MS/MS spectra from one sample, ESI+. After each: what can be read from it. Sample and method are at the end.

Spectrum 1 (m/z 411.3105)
55.055, 27% C4H7+ | 57.070, 25% C4H9+ | 67.054, 87% C5H7+ | 69.070, 33% C5H9+ | 79.054, 66% C6H7+ | 81.070, 100% C6H9+ | 91.054, 33% C7H7+ | 93.070, 74% C7H9+ | 95.085, 96% C7H11+ | 98.984, 31% | 107.049, 55% C7H7O+ | 107.085, 43% C8H11+ | 109.101, 37% C8H13+ | 121.101, 52% C9H13+ | 135.117, 32% C10H15+ | 347.294, 23% C23H39O2+ (CH2O2 + H2O lost) | 357.278, 45% C24H37O2+ (3 H2O lost) | 375.289, 37% C24H39O3+ (2 H2O lost)
Interpretation: C24H43O5+; most likely C24H42O5 as [M+H]+. No structure assigned. (p = 0.75). Energy setting: 27.5.

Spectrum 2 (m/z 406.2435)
55.054, 18% C4H7+ | 67.054, 22% C5H7+ | 69.033, 8% C4H5O+ | 69.070, 23% C5H9+ | 79.054, 14% C6H7+ | 81.070, 35% C6H9+ | 83.085, 9% C6H11+ | 85.028, 12% C4H5O2+ | 86.096, 9% | 93.070, 24% C7H9+ | 95.085, 35% C7H11+ | 105.070, 12% C8H9+ | 107.085, 26% C8H11+ | 109.101, 17% C8H13+ | 121.101, 17% C9H13+ | 163.148, 11% C12H19+ | 209.153, 100% C13H21O2+ | 227.164, 15% C13H23O3+
Interpretation: Composition C19H36NO8+; not identified further. (p = 0.96). Energy setting: 27.5.

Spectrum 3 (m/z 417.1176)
91.054, 35% C7H7+ | 95.049, 28% C6H7O+ | 105.070, 26% C8H9+ | 123.044, 27% C7H7O2+ | 131.049, 58% C9H7O+ | 132.057, 42% C9H8O+• | 133.028, 29% C8H5O2+ | 133.065, 31% C9H9O+ | 161.059, 39% C10H9O2+ | 167.070, 51% C9H11O3+ | 179.034, 38% C9H7O4+ | 180.078, 23% C10H12O3+• | 193.049, 22% C10H9O4+ | 207.029, 36% C10H7O5+ | 221.043, 20% C11H9O5+ | 255.064, 20% C15H11O4+ | 367.079, 20% C20H15O7+ (CH6O2 lost) | 417.117, 100% precursor
Interpretation: C21H21O9+ fits the precursor and fragments; [M+H]+ of C21H20O9. Structure not assigned. Energy setting: 27.5.

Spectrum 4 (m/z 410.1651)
55.018, 3% | 57.034, 7% C3H5O+ | 61.029, 15% C2H5O2+ | 69.033, 25% C4H5O+ | 73.028, 6% C3H5O2+ | 81.033, 9% C5H5O+ | 85.028, 100% C4H5O2+ | 87.044, 4% | 91.039, 7% C3H7O3+ | 97.028, 28% C5H5O2+ | 99.044, 4% C5H7O2+ | 109.028, 9% C6H5O2+ | 127.039, 18% C6H7O3+ | 145.049, 25% C6H9O4+ | 152.071, 4% | 163.060, 8% C6H11O5+ | 248.112, 19% C10H18NO6+ | 410.164, 4% precursor
Interpretation: Composition C16H28NO11+; not identified further. Likely class: Organooxygen compounds. (p = 0.99). Energy setting: 27.5.
Candidates for C16H27NO11 [M+H]+, with the chance of each: Linustatin, CC(C)(C#N)OC1OC(COC2OC(CO)C(O)C(O)C2O)C(O)C(O)C1O, p=27%; other, p=73%

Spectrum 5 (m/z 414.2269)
55.054, 4% C4H7+ | 57.034, 2% | 69.033, 6% C4H5O+ | 79.054, 1% | 81.033, 1% | 83.049, 8% C5H7O+ | 85.028, 5% C4H5O2+ | 91.054, 6% C7H7+ | 97.028, 2% | 105.070, 3% | 107.085, 20% C8H11+ | 109.065, 2% | 111.044, 7% C6H7O2+ | 119.085, 100% C9H11+ | 120.089, 2% | 133.064, 2% | 135.080, 12% C9H11O+ | 263.127, 6% C15H19O4+
Interpretation: Composition C24H32NO5+; not identified further. (p = 0.96). Energy setting: 27.5.

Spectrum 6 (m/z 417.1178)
95.049, 10% C6H7O+ | 105.069, 9% C8H9+ | 107.049, 14% C7H7O+ | 133.028, 15% C8H5O2+ | 133.101, 9% C10H13+ | 135.044, 13% C8H7O2+ | 147.044, 11% C9H7O2+ | 150.031, 11% C8H6O3+• | 150.067, 11% C9H10O2+• | 151.039, 100% C8H7O3+ | 153.054, 8% C8H9O3+ | 163.039, 10% C9H7O3+ | 167.070, 11% C9H11O3+ | 177.054, 11% C10H9O3+ | 178.062, 41% C10H10O3+• | 196.073, 17% C10H12O4+• | 221.044, 16% C11H9O5+ | 223.060, 16% C11H11O5+
Interpretation: Best formula C21H20O9 as [M+H]+; not identified further. Energy setting: 27.5.

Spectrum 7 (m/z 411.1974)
57.034, 35% C3H5O+ | 59.049, 7% | 61.029, 6% | 69.034, 100% C4H5O+ | 73.065, 6% | 75.044, 8% | 85.028, 97% C4H5O2+ | 87.044, 57% C4H7O2+ | 97.028, 93% C5H5O2+ | 100.076, 5% | 115.039, 65% C5H7O3+ | 124.076, 11% C7H10NO+ | 127.039, 11% C6H7O3+ | 133.049, 48% C5H9O4+ | 145.049, 15% C6H9O4+ | 150.077, 8% C5H12NO4+ | 232.118, 73% C10H18NO5+ | 394.170, 12% C16H28NO10+ (NH3 lost)
Interpretation: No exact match. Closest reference: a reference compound, CC(C)C(C#N)OC1OC(COC2OC(C)C(O)C(O)C2O)C(O)C(O)C1O ([M+NH4]+ 425.2130), shifted by -14.0157 (-CH2). (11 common, 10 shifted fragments) Formula C16H27NO10, [M+NH4]+. The link is tentative. Energy setting: 27.5.

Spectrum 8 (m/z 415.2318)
69.033, 12% C4H5O+ | 70.065, 7% | 81.070, 15% C6H9+ | 85.028, 25% C4H5O2+ | 93.070, 7% C7H9+ | 97.028, 7% C5H5O2+ | 105.070, 5% C8H9+ | 107.085, 6% C8H11+ | 123.080, 6% C8H11O+ | 133.101, 7% C10H13+ | 135.080, 6% C9H11O+ | 159.116, 7% C12H15+ | 161.096, 6% C11H13O+ | 175.111, 6% C12H15O+ | 177.127, 100% C12H17O+ | 217.158, 9% C15H21O+ | 235.169, 67% C15H23O2+ | 253.179, 35% C15H25O3+
Interpretation: C21H35O8+; most likely C21H34O8 as [M+H]+. No structure assigned. Likely class: Prenol lipids. (p = 0.94). Energy setting: 27.5.

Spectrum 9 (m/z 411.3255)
55.055, 6% C4H7+ | 57.070, 4% | 67.054, 6% C5H7+ | 69.070, 31% C5H9+ | 72.081, 4% | 81.070, 8% C6H9+ | 93.069, 4% | 105.070, 7% C8H9+ | 109.101, 6% C8H13+ | 145.101, 6% C11H13+ | 147.081, 7% C10H11O+ | 149.096, 4% C10H13O+ | 173.096, 100% C12H13O+ | 175.111, 16% C12H15O+ | 191.106, 42% C12H15O2+ | 274.103, 5% | 393.315, 7% C28H41O+ (H2O lost) | 411.324, 34% precursor
Interpretation: Composition C28H43O2+; not identified further. Likely class: Steroids and steroid derivatives. (p = 1.00). Energy setting: 27.5.

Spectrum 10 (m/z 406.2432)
85.028, 20% C4H5O2+ | 93.070, 9% C7H9+ | 105.070, 9% C8H9+ | 107.085, 21% C8H11+ | 109.101, 13% C8H13+ | 119.085, 9% C9H11+ | 121.101, 100% C9H13+ | 133.101, 12% C10H13+ | 135.117, 8% C10H15+ | 147.117, 11% C11H15+ | 149.096, 14% C10H13O+ | 149.132, 9% C11H17+ | 151.111, 9% C10H15O+ | 163.148, 8% C12H19+ | 173.132, 18% C13H17+ | 191.143, 35% C13H19O+ | 209.153, 18% C13H21O2+ | 227.164, 57% C13H23O3+
Interpretation: Composition C19H36NO8+; not identified further. (p = 1.00). Energy setting: 27.5.

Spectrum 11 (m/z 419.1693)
91.054, 57% C7H7+ | 93.033, 19% C6H5O+ | 93.070, 20% C7H9+ | 95.049, 22% C6H7O+ | 103.054, 25% C8H7+ | 106.041, 74% C7H6O+• | 121.064, 82% C8H9O+ | 125.059, 15% C7H9O2+ | 134.036, 17% C8H6O2+• | 137.059, 19% C8H9O2+ | 149.060, 100% C9H9O2+ | 153.091, 23% C9H13O2+ | 154.063, 18% C8H10O3+• | 167.070, 31% C9H11O3+ | 177.054, 37% C10H9O3+ | 181.048, 15% C9H9O4+ | 181.085, 42% C10H13O3+ | 209.080, 91% C11H13O4+
Interpretation: Composition C22H27O8+; not identified further. (p = 1.00). Energy setting: 27.5.

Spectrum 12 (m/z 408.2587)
55.054, 19% C4H7+ | 67.054, 33% C5H7+ | 69.070, 28% C5H9+ | 81.070, 57% C6H9+ | 83.085, 17% C6H11+ | 85.028, 44% C4H5O2+ | 91.054, 16% C7H7+ | 93.070, 16% C7H9+ | 95.085, 100% C7H11+ | 105.070, 18% C8H9+ | 107.085, 14% C8H11+ | 109.101, 40% C8H13+ | 119.085, 24% C9H11+ | 133.101, 25% C10H13+ | 149.132, 15% C11H17+ | 151.148, 56% C11H19+ | 175.148, 44% C13H19+ | 193.158, 48% C13H21O+
Interpretation: C19H38NO8+; most likely C19H34O8 as [M+NH4]+. No structure assigned. (p = 0.95). Energy setting: 27.5.

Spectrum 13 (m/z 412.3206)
55.055, 2% | 67.054, 2% | 69.070, 2% | 71.085, 4% | 79.054, 5% C6H7+ | 81.070, 4% C6H9+ | 93.070, 3% | 95.049, 2% | 95.085, 3% | 103.054, 2% | 105.070, 100% C8H9+ | 107.085, 2% | 109.065, 4% | 122.096, 25% C8H12N+ | 165.127, 5% C11H17O+ | 291.231, 4% C19H31O2+ | 314.247, 3% | 412.320, 17% precursor
Interpretation: Composition C27H42NO2+; not identified further. Likely class: Fatty Acyls. (p = 1.00). Energy setting: 27.5.

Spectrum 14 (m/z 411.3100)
55.055, 23% C4H7+ | 67.054, 54% C5H7+ | 69.070, 25% C5H9+ | 79.054, 48% C6H7+ | 81.070, 62% C6H9+ | 83.085, 18% C6H11+ | 91.054, 22% C7H7+ | 93.070, 59% C7H9+ | 95.085, 60% C7H11+ | 97.065, 30% C6H9O+ | 105.070, 19% C8H9+ | 107.085, 37% C8H11+ | 109.101, 23% C8H13+ | 111.044, 31% C6H7O2+ | 121.101, 58% C9H13+ | 135.116, 40% C10H15+ | 357.278, 34% C24H37O2+ (3 H2O lost) | 375.288, 100% C24H39O3+ (2 H2O lost)
Interpretation: C24H43O5+; most likely C24H42O5 as [M+H]+. No structure assigned. (p = 0.76). Energy setting: 27.5.

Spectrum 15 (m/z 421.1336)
57.034, 2% C3H5O+ | 69.033, 4% C4H5O+ | 70.065, 1% | 72.081, 1% | 85.028, 6% C4H5O2+ | 86.096, 1% | 87.044, 2% C4H7O2+ | 97.028, 3% C5H5O2+ | 115.039, 1% | 127.039, 100% C6H7O3+ | 128.042, 1% | 183.065, 2% | 289.091, 3%
Interpretation: [M+H]+ of C17H24O12; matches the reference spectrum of C1(O)C(OCC2OC(Oc3c(C)occc3=O)C(O)C(O)C2O)OCC1(O)CO. Stereochemistry is not determined. Class: Organic oxygen compounds / Organooxygen compounds. Energy setting: 27.5.

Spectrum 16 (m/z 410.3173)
67.054, 10% C5H7+ | 69.070, 16% C5H9+ | 79.054, 7% C6H7+ | 81.070, 38% C6H9+ | 93.070, 11% C7H9+ | 95.085, 19% C7H11+ | 105.070, 7% C8H9+ | 107.085, 7% C8H11+ | 109.101, 7% C8H13+ | 121.101, 8% C9H13+ | 122.072, 5% | 123.080, 10% C8H11O+ | 150.067, 11% C9H10O2+• | 151.075, 100% C9H11O2+ | 189.091, 24% C12H13O2+ | 191.106, 16% C12H15O2+ | 203.106, 14% C13H15O2+ | 410.316, 19% precursor
Interpretation: Precursor ion composition C28H42O2+; no structure assigned. Energy setting: 27.5.

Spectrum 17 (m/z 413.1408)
56.050, 1% | 70.065, 3% | 74.060, 3% C3H8NO+ | 102.055, 1% C4H8NO2+ | 110.071, 1% | 119.035, 3% C5H3N4+ | 120.065, 4% C4H10NO3+ | 136.062, 100% C5H6N5+ protonated adenine | 137.046, 2% | 137.065, 1% | 162.041, 55% C6H4N5O+ | 163.044, 1% | 281.099, 24% C10H13N6O4+
Interpretation: Neutral formula C15H20N6O8 ([M+H]+); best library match N6-Threonylcarbamoyladenosine, SMILES CC(O)C(NC(=O)Nc1ncnc2c1ncn2C1OC(CO)C(O)C1O)C(=O)O. Belongs to Nucleosides, nucleotides, and analogues / Purine nucleosides. Energy setting: 27.5.

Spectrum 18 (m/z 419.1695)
55.055, 1% | 65.039, 4% | 67.054, 2% | 82.041, 1% | 85.028, 3% | 97.064, 2% | 110.036, 3% | 111.044, 2% | 125.059, 1% | 138.031, 2% | 142.026, 2% | 167.070, 2% | 171.065, 8% C8H11O4+ | 181.049, 100% C9H9O4+ | 182.053, 2% | 219.101, 2% | 265.106, 30% C14H17O5+ | 419.167, 4% precursor
Interpretation: C22H27O8+; most likely C22H26O8 as [M+H]+. No structure assigned. (p = 0.99). Energy setting: 27.5.
Candidates for C22H26O8 [M+H]+, with the chance of each: COc1cc(C(=O)C2COC(c3cc(OC)c(O)c(OC)c3)C2C)cc(OC)c1O (in silico), p=11%; other, p=89%

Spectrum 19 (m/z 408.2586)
55.055, 21% C4H7+ | 67.054, 29% C5H7+ | 69.070, 34% C5H9+ | 81.070, 63% C6H9+ | 83.085, 13% C6H11+ | 85.028, 22% C4H5O2+ | 91.054, 11% C7H7+ | 93.070, 17% C7H9+ | 95.085, 100% C7H11+ | 105.070, 14% C8H9+ | 107.085, 11% C8H11+ | 109.101, 33% C8H13+ | 119.085, 22% C9H11+ | 133.101, 20% C10H13+ | 149.132, 11% C11H17+ | 151.148, 66% C11H19+ | 175.148, 29% C13H19+ | 193.158, 35% C13H21O+
Interpretation: C19H38NO8+; most likely C19H34O8 as [M+NH4]+. No structure assigned. (p = 0.94). Energy setting: 27.5.

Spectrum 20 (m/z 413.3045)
55.018, 1% | 67.054, 1% | 69.070, 5% C5H9+ | 81.070, 17% C6H9+ | 92.103, 1% | 93.070, 4% | 95.086, 7% C7H11+ | 99.044, 6% C5H7O2+ | 107.085, 2% | 109.101, 2% | 111.044, 3% | 121.101, 2% | 125.059, 13% C7H9O2+ | 141.055, 2% | 153.054, 100% C8H9O3+ | 167.070, 1% | 209.117, 1% | 221.116, 2%
Interpretation: Composition C27H41O3+; not identified further. Likely class: Prenol lipids. (p = 1.00). Energy setting: 27.5.

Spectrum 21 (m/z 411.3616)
55.054, 3% | 57.070, 10% C4H9+ | 67.054, 8% C5H7+ | 69.070, 10% C5H9+ | 71.085, 3% | 81.070, 13% C6H9+ | 83.085, 3% | 91.054, 7% C7H7+ | 93.070, 8% C7H9+ | 95.049, 3% | 95.085, 11% C7H11+ | 97.101, 4% C7H13+ | 109.101, 8% C8H13+ | 121.065, 100% C8H9O+ | 123.117, 4% | 135.080, 4% | 147.080, 10% C10H11O+ | 161.097, 7% C11H13O+
Interpretation: Composition C29H47O+; not identified further. (p = 1.00). Energy setting: 27.5.
Candidates for C29H46O [M+H]+, with the chance of each: stigmast-1,4-dien-3-one, CCC(CCC(C)C1CCC2C3CCC4=CC(=O)C=CC4(C)C3CCC12C)C(C)C, p=40%; 5DFB5B8A-B23B-476A-A16D-E3081D5A7195, CCC(CCC(C)C1CCC2C3CCC4=CC=CC(=O)C4(C)C3CCC12C)C(C)C, p=4%; other, p=56%

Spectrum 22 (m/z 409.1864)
92.106, 2% | 115.054, 3% | 117.057, 2% | 117.070, 2% | 118.065, 32% C8H8N+ | 130.065, 3% | 132.081, 9% C9H10N+ | 142.065, 3% | 143.073, 4% | 144.081, 22% C10H10N+ | 146.060, 100% C9H8NO+ | 159.091, 10% C10H11N2+ | 170.060, 7% C11H8NO+ | 188.070, 97% C11H10NO2+ | 189.073, 2% | 205.097, 24% C11H13N2O2+
Interpretation: Composition C22H25N4O4+; not identified further. Likely class: Indoles and derivatives. (p = 1.00). Energy setting: 27.5.
Candidates for C11H12N2O2 [2M+H]+, with the chance of each: Tryptophan, NC(Cc1c[nH]c2ccccc12)C(=O)O, p=30%; other, p=70%

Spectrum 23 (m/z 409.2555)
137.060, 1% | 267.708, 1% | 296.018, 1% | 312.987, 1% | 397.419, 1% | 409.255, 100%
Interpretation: Not annotated. Energy setting: 27.5.

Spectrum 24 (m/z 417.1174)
95.049, 17% C6H7O+ | 103.054, 19% C8H7+ | 104.062, 20% | 105.070, 28% C8H9+ | 115.054, 15% C9H7+ | 123.044, 20% C7H7O2+ | 131.049, 100% C9H7O+ | 132.057, 99% C9H8O+• | 133.028, 18% C8H5O2+ | 133.065, 22% C9H9O+ | 160.051, 31% C10H8O2+• | 161.059, 56% C10H9O2+ | 167.070, 12% C9H11O3+ | 177.054, 22% C10H9O3+ | 192.078, 46% C11H12O3+• | 207.028, 14% C10H7O5+ | 367.081, 74% C20H15O7+ (CH6O2 lost) | 417.116, 16% precursor
Interpretation: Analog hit: Cleomiscosin A | COc1cc(C2Oc3c(OC)cc4ccc(=O)oc4c3OC2CO)ccc1O | [M+H]+ | delta +30.0106 | +CH2O. 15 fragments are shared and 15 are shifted. Likely C21H20O9, observed as [M+H]+. The link is tentative. Energy setting: 27.5.

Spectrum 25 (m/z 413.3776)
55.054, 11% C4H7+ | 67.054, 28% C5H7+ | 69.070, 39% C5H9+ | 79.054, 11% C6H7+ | 81.070, 72% C6H9+ | 93.070, 50% C7H9+ | 95.085, 100% C7H11+ | 105.070, 23% C8H9+ | 107.085, 50% C8H11+ | 109.101, 57% C8H13+ | 119.086, 23% C9H11+ | 121.101, 48% C9H13+ | 123.117, 24% C9H15+ | 133.101, 10% C10H13+ | 135.116, 31% C10H15+ | 149.132, 11% C11H17+ | 161.133, 9% C12H17+ | 413.377, 28% precursor
Interpretation: C29H49O+; most likely C29H48O as [M+H]+. No structure assigned. (p = 0.81). Energy setting: 27.5.

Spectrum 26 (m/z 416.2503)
69.070, 9% C5H9+ | 70.065, 22% C4H8N+ | 72.081, 14% C4H10N+ | 75.055, 3% | 84.044, 8% C4H6NO+ | 84.081, 16% C5H10N+ | 85.028, 3% | 86.060, 4% | 86.096, 100% C5H12N+ | 110.071, 10% C5H8N3+ | 120.081, 5% C8H10N+ | 129.102, 9% C6H13N2O+ | 143.118, 17% C7H15N2O+ | 171.113, 11% C8H15N2O2+ | 189.123, 3% | 228.134, 8% C10H18N3O3+ | 313.223, 8% C15H29N4O3+ | 341.218, 3%
Interpretation: C18H34N5O6+; most likely C18H33N5O6 as [M+H]+. No structure assigned. Likely class: Polypeptides. (p = 0.92). Energy setting: 27.5.

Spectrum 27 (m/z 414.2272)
57.034, 1% | 69.034, 4% | 71.049, 1% | 83.049, 2% | 85.028, 3% | 87.044, 3% | 91.054, 7% C7H7+ | 95.049, 1% | 105.070, 3% | 107.085, 29% C8H11+ | 109.065, 2% | 117.070, 2% | 119.085, 100% C9H11+ | 120.089, 2% | 129.054, 3% | 133.065, 4% C9H9O+ | 135.080, 19% C9H11O+ | 263.127, 2%
Interpretation: Composition C24H32NO5+; not identified further. (p = 0.96). Energy setting: 27.5.

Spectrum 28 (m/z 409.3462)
69.070, 46% C5H9+ | 81.070, 52% C6H9+ | 93.070, 67% C7H9+ | 95.085, 100% C7H11+ | 105.070, 55% C8H9+ | 107.085, 82% C8H11+ | 109.101, 65% C8H13+ | 119.085, 63% C9H11+ | 121.101, 68% C9H13+ | 123.116, 27% C9H15+ | 133.101, 57% C10H13+ | 135.117, 35% C10H15+ | 145.101, 36% C11H13+ | 147.117, 32% C11H15+ | 159.117, 26% C12H15+ | 177.163, 32% C13H21+ | 203.179, 33% C15H23+ | 409.346, 82% precursor
Interpretation: Composition C29H45O+; not identified further. (p = 1.00). Energy setting: 27.5.

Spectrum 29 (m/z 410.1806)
70.065, 3% | 84.081, 3% | 86.096, 3% | 122.036, 6% | 137.060, 100% C8H9O2+ | 161.060, 4% | 175.075, 3% | 191.070, 3% | 207.081, 2% | 225.090, 2% | 253.085, 3% | 265.085, 4% C17H13O3+ | 267.101, 4% | 285.112, 3% | 297.112, 2% | 309.111, 5% C19H17O4+ | 327.121, 2% | 345.133, 11% C19H21O6+ (CH7NO2 lost)
Interpretation: C20H28NO8+; most likely C20H24O8 as [M+NH4]+. No structure assigned. (p = 0.92). Energy setting: 27.5.
Candidates for C20H24O8 [M+NH4]+, with the chance of each: Massoniresinol, COc1cc(CC2(O)COC(c3ccc(O)c(OC)c3)C2(O)CO)ccc1O, p=9%; COc1cc(C2Oc3c(OC)cc(C(O)C(O)CO)cc3C2CO)ccc1O, p=6%; other, p=85%

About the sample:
Species named by the depositors: Manihot esculenta
MS platform: Q Exactive
Data set: Reference metabolome of Manihot esculenta, several tissues, redundant spectra removed
